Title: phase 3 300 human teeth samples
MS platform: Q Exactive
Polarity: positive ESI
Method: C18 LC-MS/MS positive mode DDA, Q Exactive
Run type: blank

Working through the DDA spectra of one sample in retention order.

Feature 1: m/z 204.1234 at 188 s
63.0775 3
81.0700 10 C6H9+
109.0651 100 C7H9O+ (C2H9NO3 lost)
111.0445 7 C6H7O2+ (C3H11NO2 lost)
123.0810 17 C8H11O+ (CH7NO3 lost)
127.0757 31 C7H11O2+ (C2H7NO2 lost)
141.0913 23 C8H13O2+ (CH5NO2 lost)
151.0756 6 C9H11O2+ (2 H2O + NH3 lost)
169.0862 77 C9H13O3+ (H2O + NH3 lost)
170.0899 6
187.0966 9 C9H15O4+ (NH3 lost)
Call: The ion is C9H18NO4+. Class: Lactones.

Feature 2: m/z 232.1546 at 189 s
55.0547 4 C4H7+
57.0340 3
59.0496 4
69.0704 4 C5H9+
79.0546 4 C6H7+
85.0958 3
95.0854 13 C7H11+
97.0649 100 C6H9O+
98.0682 4
99.0441 37 C5H7O2+
101.0599 10 C5H9O2+
109.1017 5 C8H13+
111.0807 4 C7H11O+
115.0756 3
123.0805 21 C8H11O+
137.0966 9 C9H13O+ (C2H9NO3 lost)
157.0863 5 C8H13O3+ (C3H9NO lost)
171.9255 3
179.1075 4 C11H15O2+ (2 H2O + NH3 lost)
Call: The ion is C11H22NO4+.

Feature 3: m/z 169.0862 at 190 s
55.0547 17 C4H7+
65.9285 3
67.0544 4
69.0339 5 C4H5O+
69.0704 21 C5H9+
72.0447 14
83.0859 28 C6H11+ (C3H2O3 lost)
88.9527 20
89.0710 27
93.0701 28 C7H9+ (C2H4O3 lost)
97.0652 4 C6H9O+ (C3H4O2 lost)
100.1122 67
106.9640 4
107.0859 22 C8H11+ (CH2O3 lost)
109.0184 4
109.0654 5 C7H9O+ (C2H4O2 lost)
110.0684 7
110.9139 4
111.0806 100 C7H11O+ (C2H2O2 lost)
113.0596 8 C6H9O2+ (C3H4O lost)
123.0806 4 C8H11O+ (CH2O2 lost)
124.0849 7
125.0965 95 C8H13O+ (CO2 lost)
142.1465 4
153.0912 17
Call: The ion is C9H13O3+.

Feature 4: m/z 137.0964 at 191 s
70.0060 5
81.0700 9 C6H9+ (C3H4O lost)
95.0857 57 C7H11+ (C2H2O lost)
109.1014 17 C8H13+ (CO lost)
137.0965 100 C9H13O+ precursor
Call: The ion is C9H13O+.
Candidates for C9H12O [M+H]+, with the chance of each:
2-cyclohex-2-en-1-ylidenepropanal, CC(C=O)=C1C=CCCC1 (0.04)
tricyclo[4.3.0.03,8]nonan-2-one, O=C1C2CCC3CC2CC13 (0.04)
spiro[2.5]oct-7-ene-7-carbaldehyde, O=CC1=CC2(CCC1)CC2 (0.04)
5-methylidene-4-oxatricyclo[4.3.0.03,8]nonane, C=C1OC2CC3CC2CC13 (0.03)
something else (0.85)

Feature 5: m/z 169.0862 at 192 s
69.0338 7 C4H5O+
81.0702 34 C6H9+ (C3H4O3 lost)
104.8675 3
109.0650 100 C7H9O+ (C2H4O2 lost)
111.0443 29 C6H7O2+ (C3H6O lost)
123.0807 45 C8H11O+ (CH2O2 lost)
127.0758 12 C7H11O2+ (C2H2O lost)
128.0197 5
141.0918 7 C8H13O2+ (CO lost)
146.0299 4
151.0750 8 C9H11O2+ (H2O lost)
169.0867 25 C9H13O3+ precursor
Call: The ion is C9H13O3+.
